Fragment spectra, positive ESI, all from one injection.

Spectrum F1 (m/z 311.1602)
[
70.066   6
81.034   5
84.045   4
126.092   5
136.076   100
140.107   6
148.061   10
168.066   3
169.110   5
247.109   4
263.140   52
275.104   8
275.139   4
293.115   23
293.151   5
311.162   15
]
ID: Tentative composition C15H23N2O5+. This ion alone may not settle the call. Estimated probability 0.82. tR 4.7 min.
Annotated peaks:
m/z 311.162 C15H23N2O5+ precursor
m/z 293.151 C15H21N2O4+ (loss of H2O)
m/z 275.139 C15H19N2O3+ (loss of 2 H2O)
m/z 263.140 C14H19N2O3+ (loss of CH4O2)
m/z 148.061 C5H10NO4+
m/z 140.107 C8H14NO+
m/z 136.076 C8H10NO+
m/z 126.092 C7H12NO+
m/z 81.034 C5H5O+
m/z 70.066 C4H8N+

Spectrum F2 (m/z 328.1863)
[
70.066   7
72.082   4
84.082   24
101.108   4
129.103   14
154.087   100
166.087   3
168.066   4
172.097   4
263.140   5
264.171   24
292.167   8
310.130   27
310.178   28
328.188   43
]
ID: Tentative composition C15H26N3O5+. Estimated probability 0.84. tR 4.7 min.
Annotated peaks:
m/z 328.188 C15H26N3O5+ precursor
m/z 310.178 C15H24N3O4+ (loss of H2O)
m/z 292.167 C15H22N3O3+ (loss of 2 H2O)
m/z 264.171 C14H22N3O2+ (loss of CH2O2 + H2O)
m/z 263.140 C14H19N2O3+ (loss of CH7NO2)
m/z 168.066 C8H10NO3+
m/z 154.087 C8H12NO2+
m/z 129.103 C6H13N2O+
m/z 84.082 C5H10N+
m/z 72.082 C4H10N+
m/z 70.066 C4H8N+

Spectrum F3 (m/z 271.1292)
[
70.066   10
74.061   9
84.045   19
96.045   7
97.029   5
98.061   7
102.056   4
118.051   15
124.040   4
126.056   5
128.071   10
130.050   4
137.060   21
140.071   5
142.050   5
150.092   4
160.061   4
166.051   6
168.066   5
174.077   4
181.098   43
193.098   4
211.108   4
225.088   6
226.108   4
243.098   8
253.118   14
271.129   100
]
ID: Tentative composition C12H19N2O5+. This ion alone may not settle the call. Estimated probability 0.86. tR 4.7 min.
Annotated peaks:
m/z 271.129 C12H19N2O5+ precursor
m/z 243.098 C10H15N2O5+ (loss of C2H4)
m/z 226.108 C11H16NO4+ (loss of CH3NO)
m/z 225.088 C10H13N2O4+ (loss of C2H6O)
m/z 211.108 C10H15N2O3+ (loss of C2H4O2)
m/z 193.098 C10H13N2O2+ (loss of C2H6O3)
m/z 181.098 C9H13N2O2+ (loss of C3H6O3)
m/z 174.077 C7H12NO4+ (loss of C5H7NO)
m/z 168.066 C8H10NO3+
m/z 166.051 C8H8NO3+
m/z 160.061 C6H10NO4+
m/z 150.092 C9H12NO+
m/z 142.050 C6H8NO3+
m/z 140.071 C7H10NO2+
m/z 137.060 C8H9O2+
m/z 130.050 C5H8NO3+
m/z 128.071 C6H10NO2+
m/z 126.056 C6H8NO2+
m/z 124.040 C6H6NO2+
m/z 118.051 C4H8NO3+
m/z 102.056 C4H8NO2+
m/z 98.061 C5H8NO+
m/z 97.029 C5H5O2+
m/z 96.045 C5H6NO+
m/z 84.045 C4H6NO+
m/z 74.061 C3H8NO+
m/z 70.066 C4H8N+

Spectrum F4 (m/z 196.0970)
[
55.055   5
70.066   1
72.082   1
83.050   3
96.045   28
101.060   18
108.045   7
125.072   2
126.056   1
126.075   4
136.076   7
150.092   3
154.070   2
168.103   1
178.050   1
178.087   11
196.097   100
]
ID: Ion formula C10H14NO3+; adduct and structure open. Estimated probability 0.99. tR 4.7 min.
Annotated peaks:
m/z 196.097 C10H14NO3+ precursor
m/z 178.087 C10H12NO2+ (loss of H2O)
m/z 150.092 C9H12NO+ (loss of CH2O2)
m/z 136.076 C8H10NO+ (loss of C2H4O2)
m/z 108.045 C6H6NO+ (loss of C4H8O2)
m/z 101.060 C5H9O2+ (loss of C5H5NO)
m/z 96.045 C5H6NO+
m/z 83.050 C5H7O+
m/z 70.066 C4H8N+
m/z 55.055 C4H7+

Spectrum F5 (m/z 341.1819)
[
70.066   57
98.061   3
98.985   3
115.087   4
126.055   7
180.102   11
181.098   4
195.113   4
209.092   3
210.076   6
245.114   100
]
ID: Ion C15H25N4O5+, likely [M+H]+ of C15H24N4O5; structure open. Estimated probability 0.99. tR 4.7 min.
Annotated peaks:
m/z 245.114 C10H17N2O5+ (loss of C5H8N2)
m/z 210.076 C10H12NO4+
m/z 181.098 C9H13N2O2+
m/z 180.102 C10H14NO2+
m/z 126.055 C6H8NO2+
m/z 70.066 C4H8N+

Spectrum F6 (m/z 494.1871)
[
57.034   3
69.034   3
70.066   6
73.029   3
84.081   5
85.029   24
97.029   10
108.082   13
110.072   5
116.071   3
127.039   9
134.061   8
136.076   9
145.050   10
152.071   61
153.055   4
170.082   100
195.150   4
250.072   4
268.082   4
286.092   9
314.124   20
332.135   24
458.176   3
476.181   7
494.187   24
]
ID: Ion formula C20H32NO13+; adduct and structure open. Estimated probability 1.00. tR 4.7 min.
Annotated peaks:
m/z 494.187 C20H32NO13+ precursor
m/z 332.135 C14H22NO8+
m/z 314.124 C14H20NO7+
m/z 286.092 C12H16NO7+
m/z 268.082 C12H14NO6+
m/z 170.082 C8H12NO3+
m/z 152.071 C8H10NO2+
m/z 145.050 C6H9O4+
m/z 136.076 C8H10NO+
m/z 134.061 C8H8NO+
m/z 127.039 C6H7O3+
m/z 108.082 C7H10N+
m/z 97.029 C5H5O2+
m/z 85.029 C4H5O2+
m/z 84.081 C5H10N+
m/z 70.066 C4H8N+

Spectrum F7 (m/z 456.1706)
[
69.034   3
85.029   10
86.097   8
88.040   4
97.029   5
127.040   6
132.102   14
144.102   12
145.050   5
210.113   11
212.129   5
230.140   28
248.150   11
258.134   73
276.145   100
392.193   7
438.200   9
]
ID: The ion is best explained as C17H30NO13+. tR 4.7 min.
Annotated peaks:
m/z 276.145 C12H22NO6+
m/z 258.134 C12H20NO5+
m/z 248.150 C11H22NO5+
m/z 230.140 C11H20NO4+
m/z 212.129 C11H18NO3+
m/z 210.113 C11H16NO3+
m/z 145.050 C6H9O4+
m/z 127.040 C6H7O3+
m/z 97.029 C5H5O2+
m/z 85.029 C4H5O2+

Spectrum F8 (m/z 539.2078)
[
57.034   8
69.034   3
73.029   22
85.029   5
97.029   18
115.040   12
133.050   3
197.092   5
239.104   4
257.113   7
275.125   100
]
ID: Ion formula C21H35N2O14+; adduct and structure open. Likely class: Carboxylic acids and derivatives. Estimated probability 0.96. tR 4.8 min.
Annotated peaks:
m/z 275.125 C11H19N2O6+
m/z 115.040 C5H7O3+
m/z 97.029 C5H5O2+
m/z 85.029 C4H5O2+
m/z 73.029 C3H5O2+
m/z 57.034 C3H5O+

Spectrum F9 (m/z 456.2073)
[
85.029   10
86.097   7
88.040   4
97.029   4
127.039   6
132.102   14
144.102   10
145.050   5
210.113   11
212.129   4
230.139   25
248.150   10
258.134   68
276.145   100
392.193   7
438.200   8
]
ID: Ion formula C18H34NO12+; adduct and structure open. Estimated probability 1.00. tR 4.8 min.
Annotated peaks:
m/z 438.200 C18H32NO11+ (loss of H2O)
m/z 392.193 C17H30NO9+ (loss of CH2O2 + H2O)
m/z 276.145 C12H22NO6+
m/z 258.134 C12H20NO5+
m/z 248.150 C11H22NO5+
m/z 230.139 C11H20NO4+
m/z 212.129 C11H18NO3+
m/z 210.113 C11H16NO3+
m/z 145.050 C6H9O4+
m/z 144.102 C7H14NO2+
m/z 132.102 C6H14NO2+
m/z 127.039 C6H7O3+
m/z 86.097 C5H12N+
m/z 85.029 C4H5O2+

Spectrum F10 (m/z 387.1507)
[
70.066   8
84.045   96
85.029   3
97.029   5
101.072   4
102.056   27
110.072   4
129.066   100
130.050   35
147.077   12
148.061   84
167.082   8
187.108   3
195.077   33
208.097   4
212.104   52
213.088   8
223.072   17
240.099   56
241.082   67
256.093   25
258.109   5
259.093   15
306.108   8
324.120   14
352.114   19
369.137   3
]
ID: Ion C15H23N4O8+, likely [M+H]+ of C15H22N4O8; structure open. Estimated probability 0.98. tR 4.8 min.
Annotated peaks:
m/z 324.120 C14H18N3O6+ (loss of CH5NO2)
m/z 259.093 C10H15N2O6+
m/z 258.109 C10H16N3O5+
m/z 256.093 C10H14N3O5+
m/z 241.082 C10H13N2O5+
m/z 240.099 C10H14N3O4+
m/z 223.072 C10H11N2O4+
m/z 213.088 C9H13N2O4+
m/z 212.104 C9H14N3O3+
m/z 195.077 C9H11N2O3+
m/z 167.082 C8H11N2O2+
m/z 148.061 C5H10NO4+
m/z 147.077 C5H11N2O3+
m/z 130.050 C5H8NO3+
m/z 129.066 C5H9N2O2+
m/z 102.056 C4H8NO2+
m/z 97.029 C5H5O2+
m/z 84.045 C4H6NO+
m/z 70.066 C4H8N+

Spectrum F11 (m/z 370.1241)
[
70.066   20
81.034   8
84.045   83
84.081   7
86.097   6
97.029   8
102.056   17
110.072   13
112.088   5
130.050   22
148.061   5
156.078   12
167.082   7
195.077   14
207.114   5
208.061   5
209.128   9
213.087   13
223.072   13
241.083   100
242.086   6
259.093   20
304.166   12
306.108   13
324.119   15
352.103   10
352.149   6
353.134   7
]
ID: Ion formula C15H20N3O8+; adduct and structure open. Estimated probability 0.97. tR 4.8 min.
Annotated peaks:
m/z 306.108 C11H18N2O8+•
m/z 241.083 C10H13N2O5+
m/z 223.072 C10H11N2O4+
m/z 213.087 C9H13N2O4+
m/z 208.061 C10H10NO4+
m/z 207.114 C11H15N2O2+
m/z 195.077 C9H11N2O3+
m/z 167.082 C8H11N2O2+
m/z 156.078 C6H10N3O2+
m/z 148.061 C5H10NO4+
m/z 130.050 C5H8NO3+
m/z 112.088 C5H10N3+
m/z 110.072 C5H8N3+
m/z 102.056 C4H8NO2+
m/z 97.029 C5H5O2+
m/z 86.097 C5H12N+
m/z 84.081 C5H10N+
m/z 84.045 C4H6NO+
m/z 81.034 C5H5O+
m/z 70.066 C4H8N+

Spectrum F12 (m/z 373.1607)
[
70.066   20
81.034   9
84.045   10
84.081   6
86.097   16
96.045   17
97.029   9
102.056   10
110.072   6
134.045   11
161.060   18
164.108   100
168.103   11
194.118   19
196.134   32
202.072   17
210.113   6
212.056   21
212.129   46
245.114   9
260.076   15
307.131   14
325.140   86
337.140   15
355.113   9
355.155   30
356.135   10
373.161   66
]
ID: Tentative composition C16H25N2O8+. Estimated probability 0.72. tR 4.8 min.
Annotated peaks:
m/z 373.161 C16H25N2O8+ precursor
m/z 356.135 C16H22NO8+ (loss of NH3)
m/z 337.140 C16H21N2O6+ (loss of 2 H2O)
m/z 325.140 C15H21N2O6+ (loss of CH4O2)
m/z 307.131 C15H19N2O5+ (loss of CH6O3)
m/z 245.114 C10H17N2O5+
m/z 212.129 C11H18NO3+
m/z 212.056 C9H10NO5+
m/z 210.113 C11H16NO3+
m/z 202.072 C8H12NO5+
m/z 196.134 C11H18NO2+
m/z 194.118 C11H16NO2+
m/z 168.103 C9H14NO2+
m/z 164.108 C10H14NO+
m/z 161.060 C10H9O2+
m/z 134.045 C4H8NO4+
m/z 102.056 C4H8NO2+
m/z 97.029 C5H5O2+
m/z 96.045 C5H6NO+
m/z 86.097 C5H12N+
m/z 84.081 C5H10N+
m/z 84.045 C4H6NO+
m/z 81.034 C5H5O+
m/z 70.066 C4H8N+

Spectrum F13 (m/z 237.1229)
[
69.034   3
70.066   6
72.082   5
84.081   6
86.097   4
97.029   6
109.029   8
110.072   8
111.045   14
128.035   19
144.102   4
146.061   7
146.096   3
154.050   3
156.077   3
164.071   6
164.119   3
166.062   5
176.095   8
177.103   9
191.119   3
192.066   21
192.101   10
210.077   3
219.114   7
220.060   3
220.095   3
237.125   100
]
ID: Ion formula C12H17N2O3+; adduct and structure open. Estimated probability 0.99. tR 4.8 min.
Annotated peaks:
m/z 237.125 C12H17N2O3+ precursor
m/z 219.114 C12H15N2O2+ (loss of H2O)
m/z 192.066 C10H10NO3+ (loss of C2H7N)
m/z 191.119 C11H15N2O+ (loss of CH2O2)
m/z 177.103 C10H13N2O+ (loss of C2H4O2)
m/z 176.095 C10H12N2O+•
m/z 166.062 C9H10O3+•
m/z 164.071 C9H10NO2+ (loss of C3H7NO)
m/z 154.050 C7H8NO3+ (loss of C5H9N)
m/z 146.096 C10H12N+ (loss of C2H5NO3)
m/z 146.061 C9H8NO+ (loss of C3H9NO2)
m/z 144.102 C7H14NO2+ (loss of C5H3NO)
m/z 128.035 C5H6NO3+
m/z 111.045 C6H7O2+
m/z 109.029 C6H5O2+
m/z 97.029 C5H5O2+
m/z 86.097 C5H12N+
m/z 84.081 C5H10N+
m/z 72.082 C4H10N+
m/z 70.066 C4H8N+
m/z 69.034 C4H5O+

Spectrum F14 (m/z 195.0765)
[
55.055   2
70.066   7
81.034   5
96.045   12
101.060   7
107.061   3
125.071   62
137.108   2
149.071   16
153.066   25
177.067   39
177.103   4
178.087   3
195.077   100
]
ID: Ion formula C9H11N2O3+; adduct and structure open. Estimated probability 0.99. tR 4.8 min.
Annotated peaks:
m/z 195.077 C9H11N2O3+ precursor
m/z 177.067 C9H9N2O2+ (loss of H2O)
m/z 153.066 C7H9N2O2+ (loss of C2H2O)
m/z 149.071 C8H9N2O+ (loss of CH2O2)
m/z 125.071 C6H9N2O+ (loss of C3H2O2)
m/z 107.061 C6H7N2+ (loss of C3H4O3)
m/z 101.060 C5H9O2+ (loss of C4H2N2O)
m/z 96.045 C5H6NO+ (loss of C4H5NO2)
m/z 81.034 C5H5O+
m/z 70.066 C4H8N+

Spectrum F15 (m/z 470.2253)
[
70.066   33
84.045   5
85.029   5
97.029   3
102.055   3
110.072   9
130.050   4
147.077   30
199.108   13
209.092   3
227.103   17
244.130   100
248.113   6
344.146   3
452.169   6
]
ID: Ion formula C20H32N5O8+; adduct and structure open. Likely class: Polypeptides. Estimated probability 1.00. tR 4.8 min.
Annotated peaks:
m/z 248.113 C10H18NO6+
m/z 244.130 C10H18N3O4+
m/z 227.103 C10H15N2O4+
m/z 199.108 C9H15N2O3+
m/z 147.077 C5H11N2O3+
m/z 110.072 C5H8N3+
m/z 85.029 C4H5O2+
m/z 84.045 C4H6NO+
m/z 70.066 C4H8N+

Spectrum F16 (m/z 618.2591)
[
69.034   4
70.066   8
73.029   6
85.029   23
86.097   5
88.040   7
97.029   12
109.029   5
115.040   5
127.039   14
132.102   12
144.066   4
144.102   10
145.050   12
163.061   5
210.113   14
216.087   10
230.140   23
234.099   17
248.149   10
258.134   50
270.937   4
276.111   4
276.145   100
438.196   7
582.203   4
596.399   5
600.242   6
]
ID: Ion C24H44NO17+, likely [M+H]+ of C24H43NO17; structure open. Estimated probability 0.96. tR 4.8 min.
Annotated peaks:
m/z 276.145 C12H22NO6+
m/z 258.134 C12H20NO5+
m/z 234.099 C9H16NO6+
m/z 230.140 C11H20NO4+
m/z 216.087 C9H14NO5+
m/z 210.113 C11H16NO3+
m/z 163.061 C6H11O5+
m/z 145.050 C6H9O4+
m/z 144.102 C7H14NO2+
m/z 132.102 C6H14NO2+
m/z 127.039 C6H7O3+
m/z 115.040 C5H7O3+
m/z 109.029 C6H5O2+
m/z 97.029 C5H5O2+
m/z 88.040 C3H6NO2+
m/z 86.097 C5H12N+
m/z 85.029 C4H5O2+
m/z 73.029 C3H5O2+
m/z 70.066 C4H8N+
m/z 69.034 C4H5O+

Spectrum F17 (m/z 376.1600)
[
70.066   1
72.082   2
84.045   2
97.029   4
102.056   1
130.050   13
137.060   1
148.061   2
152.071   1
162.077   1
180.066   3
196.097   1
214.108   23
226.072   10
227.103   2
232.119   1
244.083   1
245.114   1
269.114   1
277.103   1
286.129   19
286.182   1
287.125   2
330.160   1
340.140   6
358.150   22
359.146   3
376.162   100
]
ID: Ion formula C16H26NO9+; adduct and structure open. This ion alone may not settle the call. Estimated probability 0.92. tR 4.8 min.
Annotated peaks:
m/z 376.162 C16H26NO9+ precursor
m/z 358.150 C16H24NO8+ (loss of H2O)
m/z 340.140 C16H22NO7+ (loss of 2 H2O)
m/z 286.129 C13H20NO6+ (loss of C3H6O3)
m/z 244.083 C10H14NO6+
m/z 232.119 C10H18NO5+
m/z 226.072 C10H12NO5+
m/z 214.108 C10H16NO4+
m/z 196.097 C10H14NO3+
m/z 180.066 C9H10NO3+
m/z 162.077 C6H12NO4+
m/z 152.071 C8H10NO2+
m/z 148.061 C5H10NO4+
m/z 137.060 C8H9O2+
m/z 130.050 C5H8NO3+
m/z 102.056 C4H8NO2+
m/z 97.029 C5H5O2+
m/z 84.045 C4H6NO+
m/z 72.082 C4H10N+
m/z 70.066 C4H8N+

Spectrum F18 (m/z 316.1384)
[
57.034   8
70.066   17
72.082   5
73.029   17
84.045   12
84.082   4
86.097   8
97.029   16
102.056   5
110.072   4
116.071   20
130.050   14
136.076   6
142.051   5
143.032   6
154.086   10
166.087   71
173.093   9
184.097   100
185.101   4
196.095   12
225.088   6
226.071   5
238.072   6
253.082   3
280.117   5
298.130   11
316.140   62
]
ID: Formula only (level 4): C14H21NO7, [M+H]+. tR 4.8 min.
Annotated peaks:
m/z 316.140 C14H22NO7+ precursor
m/z 298.130 C14H20NO6+ (loss of H2O)
m/z 238.072 C11H12NO5+ (loss of C3H10O2)
m/z 184.097 C9H14NO3+
m/z 166.087 C9H12NO2+
m/z 154.086 C8H12NO2+
m/z 142.051 C6H8NO3+
m/z 136.076 C8H10NO+
m/z 130.050 C5H8NO3+
m/z 116.071 C5H10NO2+
m/z 102.056 C4H8NO2+
m/z 97.029 C5H5O2+
m/z 86.097 C5H12N+
m/z 84.045 C4H6NO+
m/z 73.029 C3H5O2+
m/z 72.082 C4H10N+
m/z 70.066 C4H8N+
m/z 57.034 C3H5O+

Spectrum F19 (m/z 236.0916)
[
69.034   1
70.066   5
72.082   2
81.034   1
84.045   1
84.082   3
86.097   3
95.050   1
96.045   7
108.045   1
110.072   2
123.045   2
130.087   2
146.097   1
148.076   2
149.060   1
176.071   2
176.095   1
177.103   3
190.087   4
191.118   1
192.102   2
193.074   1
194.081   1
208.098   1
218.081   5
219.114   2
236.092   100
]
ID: Ion formula C12H14NO4+; adduct and structure open. Estimated probability 0.93. tR 4.8 min.
Annotated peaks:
m/z 236.092 C12H14NO4+ precursor
m/z 218.081 C12H12NO3+ (loss of H2O)
m/z 208.098 C11H14NO3+ (loss of CO)
m/z 194.081 C10H12NO3+ (loss of C2H2O)
m/z 193.074 C10H11NO3+•
m/z 190.087 C11H12NO2+ (loss of CH2O2)
m/z 176.071 C10H10NO2+ (loss of C2H4O2)
m/z 149.060 C9H9O2+ (loss of C3H5NO2)
m/z 148.076 C9H10NO+ (loss of C3H4O3)
m/z 146.097 C10H12N+ (loss of C2H2O4)
m/z 123.045 C7H7O2+
m/z 108.045 C6H6NO+
m/z 96.045 C5H6NO+
m/z 95.050 C6H7O+
m/z 84.082 C5H10N+
m/z 84.045 C4H6NO+
m/z 81.034 C5H5O+
m/z 72.082 C4H10N+
m/z 70.066 C4H8N+
m/z 69.034 C4H5O+

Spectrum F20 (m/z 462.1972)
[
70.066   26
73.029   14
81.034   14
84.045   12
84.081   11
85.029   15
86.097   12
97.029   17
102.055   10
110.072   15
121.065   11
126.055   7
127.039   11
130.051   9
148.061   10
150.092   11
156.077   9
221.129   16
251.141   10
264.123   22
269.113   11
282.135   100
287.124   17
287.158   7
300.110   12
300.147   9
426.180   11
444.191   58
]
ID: Ion C20H32NO11+, likely [M+H]+ of C20H31NO11; structure open. Estimated probability 0.93. tR 4.8 min.
Annotated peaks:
m/z 300.147 C14H22NO6+
m/z 300.110 C13H18NO7+
m/z 282.135 C14H20NO5+
m/z 150.092 C9H12NO+
m/z 148.061 C5H10NO4+
m/z 130.051 C5H8NO3+
m/z 127.039 C6H7O3+
m/z 126.055 C6H8NO2+
m/z 121.065 C8H9O+
m/z 102.055 C4H8NO2+
m/z 97.029 C5H5O2+
m/z 86.097 C5H12N+
m/z 85.029 C4H5O2+
m/z 84.081 C5H10N+
m/z 84.045 C4H6NO+
m/z 81.034 C5H5O+
m/z 73.029 C3H5O2+
m/z 70.066 C4H8N+

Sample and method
Source given for the study: cereal vinegar sediment (food)
Acquired on: Q Exactive HF-X
Study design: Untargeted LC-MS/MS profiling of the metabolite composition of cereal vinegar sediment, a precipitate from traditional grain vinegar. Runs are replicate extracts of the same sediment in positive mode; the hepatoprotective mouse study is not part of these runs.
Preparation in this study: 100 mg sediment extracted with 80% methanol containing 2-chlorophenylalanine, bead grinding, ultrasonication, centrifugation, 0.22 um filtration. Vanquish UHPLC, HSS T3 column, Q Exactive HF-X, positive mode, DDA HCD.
Run details: extract: 80% methanol; material: cereal vinegar sediment; method: positive mode, HSS T3, Q Exactive HF-X
Dataset: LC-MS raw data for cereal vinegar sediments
Keywords: cereal vinegar sediment, LC-MS
MassIVE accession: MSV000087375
